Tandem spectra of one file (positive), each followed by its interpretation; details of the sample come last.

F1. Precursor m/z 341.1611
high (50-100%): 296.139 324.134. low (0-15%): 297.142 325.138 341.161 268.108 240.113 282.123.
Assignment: Best ion formula, uncertain: C18H21N4O3+. Elutes at 335 s.
Peak formulas, by exact mass: 341.161: C18H21N4O3+ (precursor); 324.134: C18H18N3O3+; 296.139: C17H18N3O2+; 282.123: C16H16N3O2+; 268.108: C15H14N3O2+; 240.113: C14H14N3O+

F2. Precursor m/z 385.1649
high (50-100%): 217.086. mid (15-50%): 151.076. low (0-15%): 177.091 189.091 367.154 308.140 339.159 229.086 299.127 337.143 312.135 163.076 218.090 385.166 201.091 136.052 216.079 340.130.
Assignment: The ion is C22H25O6+. Elutes at 347 s.
Peak formulas, by exact mass: 385.166: C22H25O6+ (precursor); 367.154: C22H23O5+; 339.159: C21H23O4+; 337.143: C21H21O4+; 308.140: C20H20O3+•; 299.127: C18H19O4+; 229.086: C14H13O3+; 217.086: C13H13O3+; 201.091: C13H13O2+; 189.091: C12H13O2+; 177.091: C11H13O2+; 163.076: C10H11O2+; 151.076: C9H11O2+

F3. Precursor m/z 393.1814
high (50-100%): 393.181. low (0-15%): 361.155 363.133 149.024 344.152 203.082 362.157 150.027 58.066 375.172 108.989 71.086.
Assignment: C20H26FN2O5+ fits the precursor and fragments; [M+H]+ of C20H25FN2O5. Structure not assigned. Elutes at 329 s.
Peak formulas, by exact mass: 393.181: C20H26FN2O5+ (precursor); 375.172: C20H24FN2O4+; 363.133: C18H20FN2O5+; 361.155: C19H22FN2O4+; 344.152: C19H21FN2O3+•; 203.082: C11H11N2O2+; 71.086: C5H11+; 58.066: C3H8N+

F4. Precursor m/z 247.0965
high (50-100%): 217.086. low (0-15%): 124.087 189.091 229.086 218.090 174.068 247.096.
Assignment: The ion is C14H15O4+. Elutes at 345 s.
Peak formulas, by exact mass: 247.096: C14H15O4+ (precursor); 229.086: C14H13O3+; 217.086: C13H13O3+; 189.091: C12H13O2+

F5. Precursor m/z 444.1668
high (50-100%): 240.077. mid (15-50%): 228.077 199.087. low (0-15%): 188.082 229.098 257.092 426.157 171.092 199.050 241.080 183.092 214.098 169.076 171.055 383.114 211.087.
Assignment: Ion C24H22N5O4+, likely [M+H]+ of C24H21N5O4; structure open. Likely class: Diazanaphthalenes. Elutes at 331 s.
Peak formulas, by exact mass: 426.157: C24H20N5O3+; 257.092: C14H13N2O3+; 240.077: C13H10N3O2+; 229.098: C13H13N2O2+; 228.077: C12H10N3O2+; 214.098: C12H12N3O+; 199.087: C12H11N2O+; 199.050: C11H7N2O2+; 188.082: C10H10N3O+; 183.092: C12H11N2+; 171.092: C11H11N2+

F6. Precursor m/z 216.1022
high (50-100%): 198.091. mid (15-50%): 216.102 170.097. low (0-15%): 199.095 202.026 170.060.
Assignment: The ion is C13H14NO2+. Elutes at 346 s.
Peak formulas, by exact mass: 216.102: C13H14NO2+ (precursor); 198.091: C13H12NO+; 170.097: C12H12N+; 170.060: C11H8NO+

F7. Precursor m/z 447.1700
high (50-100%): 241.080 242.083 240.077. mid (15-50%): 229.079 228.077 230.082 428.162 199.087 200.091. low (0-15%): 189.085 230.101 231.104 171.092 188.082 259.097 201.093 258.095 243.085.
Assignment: Formula C19H20F2N8O3 ([M+H]+), rings plus double bonds: 13. No structure assigned. Elutes at 330 s.
Peak formulas, by exact mass: 259.097: C16H11N4+; 258.095: C12H14F2NO3+; 231.104: C12H12FN4+; 230.101: C9H10N8+•; 230.082: C13H12NO3+; 201.093: C10H14FO3+

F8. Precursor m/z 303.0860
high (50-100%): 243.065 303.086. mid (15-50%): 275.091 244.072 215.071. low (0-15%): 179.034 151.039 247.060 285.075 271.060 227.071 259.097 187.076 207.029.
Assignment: Ion C16H15O6+, likely [M+H]+ of C16H14O6; structure open. Likely class: Benzopyrans. Elutes at 339 s.
Peak formulas, by exact mass: 303.086: C16H15O6+ (precursor); 285.075: C16H13O5+; 275.091: C15H15O5+; 271.060: C15H11O5+; 259.097: C15H15O4+; 247.060: C13H11O5+; 244.072: C14H12O4+•; 243.065: C14H11O4+; 227.071: C14H11O3+; 215.071: C13H11O3+; 179.034: C9H7O4+; 151.039: C8H7O3+

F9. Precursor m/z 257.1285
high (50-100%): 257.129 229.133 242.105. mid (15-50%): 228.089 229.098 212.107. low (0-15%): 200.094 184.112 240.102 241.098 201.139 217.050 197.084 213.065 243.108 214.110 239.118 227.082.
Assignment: The ion is C15H17N2O2+. Elutes at 340 s.
Peak formulas, by exact mass: 257.129: C15H17N2O2+ (precursor); 242.105: C14H14N2O2+•; 241.098: C14H13N2O2+; 240.102: C15H14NO2+; 239.118: C15H15N2O+; 229.133: C14H17N2O+; 229.098: C13H13N2O2+; 228.089: C13H12N2O2+•; 227.082: C13H11N2O2+; 213.065: C12H9N2O2+; 212.107: C14H14NO+; 201.139: C13H17N2+; 200.094: C12H12N2O+•; 197.084: C13H11NO+•; 184.112: C13H14N+

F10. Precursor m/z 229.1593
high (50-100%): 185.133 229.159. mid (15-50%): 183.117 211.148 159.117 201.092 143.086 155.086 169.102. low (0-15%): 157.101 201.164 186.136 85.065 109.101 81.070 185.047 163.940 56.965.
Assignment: Best ion formula, uncertain: C16H21O+. Elutes at 344 s.
Peak formulas, by exact mass: 229.159: C16H21O+ (precursor); 211.148: C16H19+; 201.164: C15H21+; 185.133: C14H17+; 183.117: C14H15+; 169.102: C13H13+; 159.117: C12H15+; 157.101: C12H13+; 155.086: C12H11+; 143.086: C11H11+; 109.101: C8H13+; 85.065: C5H9O+; 81.070: C6H9+

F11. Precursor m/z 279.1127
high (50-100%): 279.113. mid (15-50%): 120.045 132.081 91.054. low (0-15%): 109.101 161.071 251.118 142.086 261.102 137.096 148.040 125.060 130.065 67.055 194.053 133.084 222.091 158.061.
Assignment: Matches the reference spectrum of 3-benzylidene-4-methyl-1H-1,4-benzodiazepine-2,5-dione. Formula C17H14N2O2, ion [M+H]+, structure CN1C(=O)c2ccccc2NC(=O)C1=Cc1ccccc1. Class: Organoheterocyclic compounds / Benzodiazepines. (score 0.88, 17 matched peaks). Elutes at 339 s.
Peak formulas, by exact mass: 279.113: C17H15N2O2+ (precursor); 261.102: C17H13N2O+; 251.118: C16H15N2O+; 222.091: C15H12NO+; 161.071: C9H9N2O+; 158.061: C10H8NO+; 148.040: C8H6NO2+; 132.081: C9H10N+; 130.065: C9H8N+; 120.045: C7H6NO+; 91.054: C7H7+ benzyl/tropylium

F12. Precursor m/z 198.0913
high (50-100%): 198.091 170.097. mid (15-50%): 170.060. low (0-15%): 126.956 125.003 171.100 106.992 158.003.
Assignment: The ion is C13H12NO+. Elutes at 349 s.
Peak formulas, by exact mass: 198.091: C13H12NO+ (precursor); 170.097: C12H12N+; 170.060: C11H8NO+

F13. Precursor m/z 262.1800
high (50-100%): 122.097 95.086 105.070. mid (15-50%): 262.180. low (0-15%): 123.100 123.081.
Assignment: The ion is C16H24NO2+. Elutes at 332 s.
Peak formulas, by exact mass: 262.180: C16H24NO2+ (precursor); 123.081: C8H11O+; 122.097: C8H12N+; 105.070: C8H9+; 95.086: C7H11+

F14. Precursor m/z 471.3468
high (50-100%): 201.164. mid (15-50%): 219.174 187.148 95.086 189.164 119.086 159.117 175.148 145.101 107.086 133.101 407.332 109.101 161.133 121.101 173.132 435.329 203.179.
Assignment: Ion C30H47O4+, likely [M+H]+ of C30H46O4; structure open. Likely class: Prenol lipids. Elutes at 324 s.
Structure candidates, most likely first: CC1(C)CCC2(C(=O)O)CCC3(C)C(=CCC4C5(C)CCC(=O)C(C)(CO)C5CCC43C)C2C1 as [M+H]+ 0.08; C=C(C)C1CCC2(C(=O)O)CCC3(C)C(CCC4C5(C)CCC(=O)C(C)(C)C5C(O)CC43C)C12 as [M+H]+ 0.07; Asiatic Acid, CC1CCC2(C(=O)O)CCC3(C)C(=CCC4C5(C)CC(O)C(O)C(C)(CO)C5CCC43C)C2C1C as [M+H-H2O]+ 0.03; none of these 0.82
Peak formulas, by exact mass: 407.332: C29H43O+; 219.174: C15H23O+; 203.179: C15H23+; 201.164: C15H21+; 189.164: C14H21+; 187.148: C14H19+; 175.148: C13H19+; 173.132: C13H17+; 161.133: C12H17+; 159.117: C12H15+; 145.101: C11H13+; 133.101: C10H13+; 121.101: C9H13+; 119.086: C9H11+; 109.101: C8H13+; 107.086: C8H11+; 95.086: C7H11+

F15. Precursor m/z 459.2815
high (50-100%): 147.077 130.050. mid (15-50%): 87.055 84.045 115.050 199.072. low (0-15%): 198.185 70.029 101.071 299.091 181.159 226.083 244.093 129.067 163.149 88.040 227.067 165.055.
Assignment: Ion C21H39N4O7+, likely [M+H]+ of C21H38N4O7; structure open. Likely class: Carboxylic acids and derivatives. Elutes at 348 s.
Structure candidates for C21H38N4O7 [M+H]+, most likely first: CCCCCCCCCC(O)CC(=O)NC(CC(N)=O)C(=O)NC(CCC(N)=O)C(=O)O (in silico) 0.14; CCCCCCCCCC(O)CC(=O)NC(CCC(N)=O)C(=O)NC(CC(N)=O)C(=O)O (in silico) 0.04; none of these 0.82
Peak formulas, by exact mass: 244.093: C9H14N3O5+; 227.067: C9H11N2O5+; 226.083: C9H12N3O4+; 199.072: C8H11N2O4+; 198.185: C12H24NO+; 181.159: C12H21O+; 165.055: C9H9O3+; 163.149: C12H19+; 147.077: C5H11N2O3+; 130.050: C5H8NO3+; 129.067: C5H9N2O2+; 115.050: C4H7N2O2+; 101.071: C4H9N2O+; 88.040: C3H6NO2+; 87.055: C3H7N2O+; 84.045: C4H6NO+; 70.029: C3H4NO+

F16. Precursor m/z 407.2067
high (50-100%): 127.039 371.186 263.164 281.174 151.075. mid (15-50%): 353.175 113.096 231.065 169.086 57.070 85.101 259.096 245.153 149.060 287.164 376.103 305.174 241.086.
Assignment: Ion C22H31O7+, likely [M+H]+ of C22H30O7; structure open. Elutes at 324 s.
Structure candidates for C22H30O7 [M+H]+, most likely first: Trichopsistide B, CCCCCCC1OC23CCC(O)C4(O)Oc5cc(C)oc(=O)c5C(CC1O2)C34 0.17; none of these 0.83
Peak formulas, by exact mass: 371.186: C22H27O5+; 353.175: C22H25O4+; 305.174: C18H25O4+; 287.164: C18H23O3+; 281.174: C16H25O4+; 263.164: C16H23O3+; 259.096: C15H15O4+; 245.153: C16H21O2+; 231.065: C13H11O4+; 169.086: C9H13O3+; 151.075: C9H11O2+; 149.060: C9H9O2+; 127.039: C6H7O3+; 113.096: C7H13O+; 85.101: C6H13+; 57.070: C4H9+

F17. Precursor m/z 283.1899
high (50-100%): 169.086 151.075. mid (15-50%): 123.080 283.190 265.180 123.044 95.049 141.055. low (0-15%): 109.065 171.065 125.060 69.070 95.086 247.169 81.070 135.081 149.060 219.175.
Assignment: The ion is C16H27O4+. Elutes at 333 s.
Peak formulas, by exact mass: 283.190: C16H27O4+ (precursor); 265.180: C16H25O3+; 247.169: C16H23O2+; 219.175: C15H23O+; 171.065: C8H11O4+; 169.086: C9H13O3+; 151.075: C9H11O2+; 149.060: C9H9O2+; 141.055: C7H9O3+; 135.081: C9H11O+; 125.060: C7H9O2+; 123.080: C8H11O+; 123.044: C7H7O2+; 109.065: C7H9O+; 95.086: C7H11+; 95.049: C6H7O+; 81.070: C6H9+; 69.070: C5H9+

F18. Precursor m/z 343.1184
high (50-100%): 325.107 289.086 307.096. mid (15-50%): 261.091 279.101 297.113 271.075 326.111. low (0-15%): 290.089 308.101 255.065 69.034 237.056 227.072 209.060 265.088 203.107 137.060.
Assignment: Ion C19H19O6+; neutral C19H18O6, RDBE 11; structure open. Elutes at 329 s.
Peak formulas, by exact mass: 325.107: C19H17O5+; 307.096: C19H15O4+; 297.113: C18H17O4+; 289.086: C19H13O3+; 279.101: C18H15O3+; 271.075: C19H11O2+; 261.091: C18H13O2+; 255.065: C15H11O4+; 209.060: C14H9O2+; 203.107: C13H15O2+; 69.034: C4H5O+

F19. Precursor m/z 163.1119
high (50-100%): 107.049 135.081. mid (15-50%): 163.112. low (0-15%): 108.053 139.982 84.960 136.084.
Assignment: The ion is C11H15O+. Elutes at 346 s.
Structure candidates for C11H16O2 [M+H-H2O]+, most likely first: 1-(4-ethoxyphenyl)propan-1-ol, CCOc1ccc(C(O)CC)cc1 0.18; none of these 0.82
Peak formulas, by exact mass: 163.112: C11H15O+ (precursor); 135.081: C9H11O+; 107.049: C7H7O+

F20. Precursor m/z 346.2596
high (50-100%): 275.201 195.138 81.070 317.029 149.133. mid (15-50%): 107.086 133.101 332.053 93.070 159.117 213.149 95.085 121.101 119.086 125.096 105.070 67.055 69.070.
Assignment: Ion C18H36NO5+, likely [M+NH4]+ of C18H32O5; structure open. Likely class: Fatty Acyls. Elutes at 325 s.
Peak formulas, by exact mass: 275.201: C18H27O2+; 213.149: C12H21O3+; 159.117: C12H15+; 149.133: C11H17+; 133.101: C10H13+; 125.096: C8H13O+; 121.101: C9H13+; 119.086: C9H11+; 107.086: C8H11+; 105.070: C8H9+; 95.085: C7H11+; 93.070: C7H9+; 81.070: C6H9+; 69.070: C5H9+; 67.055: C5H7+

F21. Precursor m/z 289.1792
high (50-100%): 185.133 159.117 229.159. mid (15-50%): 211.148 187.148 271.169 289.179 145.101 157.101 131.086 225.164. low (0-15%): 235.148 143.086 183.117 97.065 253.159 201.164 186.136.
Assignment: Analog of Compactin diol lactone (CC1C=CC2=CCCC(O)C2C1CCC1CC(O)CC(=O)O1); mass difference -18.0106, -H2O. Ion formula C18H25O3+. Likely change: water lost: an anhydro form, or an in-source dehydration ion of the same compound. The link is tentative. Elutes at 343 s.
Peak formulas, by exact mass: 289.179: C18H25O3+ (precursor); 271.169: C18H23O2+; 253.159: C18H21O+; 235.148: C18H19+; 229.159: C16H21O+; 225.164: C17H21+; 211.148: C16H19+; 201.164: C15H21+; 187.148: C14H19+; 185.133: C14H17+; 183.117: C14H15+; 159.117: C12H15+; 157.101: C12H13+; 145.101: C11H13+; 143.086: C11H11+; 131.086: C10H11+

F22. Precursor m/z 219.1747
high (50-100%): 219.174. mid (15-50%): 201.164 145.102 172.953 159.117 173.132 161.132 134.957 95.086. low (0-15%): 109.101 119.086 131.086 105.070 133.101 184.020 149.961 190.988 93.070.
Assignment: The ion is C15H23O+. Elutes at 337 s.
Peak formulas, by exact mass: 219.174: C15H23O+ (precursor); 201.164: C15H21+; 173.132: C13H17+; 161.132: C12H17+; 159.117: C12H15+; 145.102: C11H13+; 133.101: C10H13+; 131.086: C10H11+; 119.086: C9H11+; 109.101: C8H13+; 105.070: C8H9+; 95.086: C7H11+; 93.070: C7H9+

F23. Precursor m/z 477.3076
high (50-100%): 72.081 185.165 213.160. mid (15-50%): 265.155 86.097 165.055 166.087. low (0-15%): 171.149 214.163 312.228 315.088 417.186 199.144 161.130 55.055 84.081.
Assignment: Ion C25H41N4O5+, likely [M+H]+ of C25H40N4O5; structure open. Likely class: Polypeptides. Elutes at 323 s.
Structure candidates for C25H40N4O5 [M+H]+, most likely first: CCC(C)C(N)C(=O)NC(C(=O)NC(C(=O)NC(Cc1ccccc1)C(=O)O)C(C)C)C(C)C (in silico) 0.19; CC(C)CC(N)C(=O)NC(C(=O)NC(C(=O)NC(Cc1ccccc1)C(=O)O)C(C)C)C(C)C (in silico) 0.03; none of these 0.78
Peak formulas, by exact mass: 312.228: C16H30N3O3+; 265.155: C14H21N2O3+; 213.160: C11H21N2O2+; 199.144: C10H19N2O2+; 185.165: C10H21N2O+; 171.149: C9H19N2O+; 166.087: C9H12NO2+; 165.055: C9H9O3+; 86.097: C5H12N+; 84.081: C5H10N+; 72.081: C4H10N+; 55.055: C4H7+

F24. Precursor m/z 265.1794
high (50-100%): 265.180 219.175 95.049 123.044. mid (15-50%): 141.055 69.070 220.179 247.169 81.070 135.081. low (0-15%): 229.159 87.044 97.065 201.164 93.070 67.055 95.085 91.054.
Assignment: The ion is C16H25O3+. Elutes at 329 s.
Peak formulas, by exact mass: 265.180: C16H25O3+ (precursor); 247.169: C16H23O2+; 229.159: C16H21O+; 219.175: C15H23O+; 201.164: C15H21+; 141.055: C7H9O3+; 135.081: C9H11O+; 123.044: C7H7O2+; 97.065: C6H9O+; 95.085: C7H11+; 95.049: C6H7O+; 93.070: C7H9+; 91.054: C7H7+; 87.044: C4H7O2+; 81.070: C6H9+; 69.070: C5H9+; 67.055: C5H7+

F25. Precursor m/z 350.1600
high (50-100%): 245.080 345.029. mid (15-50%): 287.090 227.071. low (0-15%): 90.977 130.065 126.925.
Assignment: Ion C18H24NO6+, likely [M+NH4]+ of C18H20O6; structure open. Likely class: Coumarins and derivatives. Elutes at 334 s.
Structure candidates for C18H20O6 [M+NH4]+, most likely first: CCOC1c2c(ccc3ccc(=O)oc23)OC(C)(C)C1OC(C)=O (in silico) 0.14; none of these 0.86
Peak formulas, by exact mass: 287.090: C16H15O5+; 245.080: C14H13O4+

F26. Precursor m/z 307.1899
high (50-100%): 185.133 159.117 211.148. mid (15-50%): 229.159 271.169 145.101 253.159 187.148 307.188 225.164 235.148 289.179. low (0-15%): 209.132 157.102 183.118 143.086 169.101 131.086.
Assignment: Ion C18H27O4+, likely [M+H]+ of C18H26O4; structure open. Likely class: Lactones. Elutes at 341 s.
Structure candidates, most likely first: Compactin diol lactone, CC1C=CC2=CCCC(O)C2C1CCC1CC(O)CC(=O)O1 as [M+H]+ 0.44; CC1C=C2C=CCC(CCC3CC(O)CC(=O)O3)C2C(O)C1 as [M+H]+ 0.08; CC1C=CC2=CCCC(O)C2C1CCC(O)CC(O)CC(=O)O as [M+H-H2O]+ 0.05; none of these 0.43
Peak formulas, by exact mass: 307.188: C18H27O4+ (precursor); 289.179: C18H25O3+; 271.169: C18H23O2+; 253.159: C18H21O+; 235.148: C18H19+; 229.159: C16H21O+; 225.164: C17H21+; 211.148: C16H19+; 209.132: C16H17+; 187.148: C14H19+; 185.133: C14H17+; 159.117: C12H15+; 157.102: C12H13+; 145.101: C11H13+; 143.086: C11H11+; 131.086: C10H11+

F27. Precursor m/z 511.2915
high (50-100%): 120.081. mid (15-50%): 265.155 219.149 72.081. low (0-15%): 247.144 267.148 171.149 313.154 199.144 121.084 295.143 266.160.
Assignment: Ion C28H39N4O5+, likely [M+H]+ of C28H38N4O5; structure open. Likely class: Polypeptides. Elutes at 342 s.
Structure candidates for C28H38N4O5 [M+H]+, most likely first: CC(C)C(N)C(=O)NC(Cc1ccccc1)C(=O)NC(Cc1ccccc1)C(=O)NC(C(=O)O)C(C)C (in silico) 0.20; Bilaid A, CC(C)C(NC(=O)C(N)Cc1ccccc1)C(=O)NC(C(=O)NC(Cc1ccccc1)C(=O)O)C(C)C 0.05; none of these 0.75
Peak formulas, by exact mass: 313.154: C18H21N2O3+; 267.148: C17H19N2O+; 265.155: C14H21N2O3+; 247.144: C14H19N2O2+; 219.149: C13H19N2O+; 199.144: C10H19N2O2+; 171.149: C9H19N2O+; 120.081: C8H10N+; 72.081: C4H10N+

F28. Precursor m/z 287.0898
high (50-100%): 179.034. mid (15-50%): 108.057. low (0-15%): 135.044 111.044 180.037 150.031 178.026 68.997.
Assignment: Ion C16H15O5+, likely [M+H]+ of C16H14O5; structure open. Elutes at 324 s.
Structure candidates for C16H14O5 [M+H]+, most likely first: 5,7-dihydroxy-4-(4-methoxyphenyl)-3,4-dihydrochromen-2-one, COc1ccc(C2CC(=O)Oc3cc(O)cc(O)c32)cc1 0.12; none of these 0.88
Peak formulas, by exact mass: 179.034: C9H7O4+; 135.044: C8H7O2+; 111.044: C6H7O2+; 108.057: C7H8O+•; 68.997: C3HO2+

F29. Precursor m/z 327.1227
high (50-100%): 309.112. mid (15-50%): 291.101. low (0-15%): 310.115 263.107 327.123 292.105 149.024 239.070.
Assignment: The ion is C19H19O5+. Elutes at 346 s.
Peak formulas, by exact mass: 327.123: C19H19O5+ (precursor); 309.112: C19H17O4+; 291.101: C19H15O3+; 263.107: C18H15O2+; 149.024: C8H5O3+

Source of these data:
Acquired on: Q-Exactive plus
Method: MS1 resolution 17K, TOP8
Dose: concentration level 1
Run type: standard
Material: NIH standard mixture
Dataset: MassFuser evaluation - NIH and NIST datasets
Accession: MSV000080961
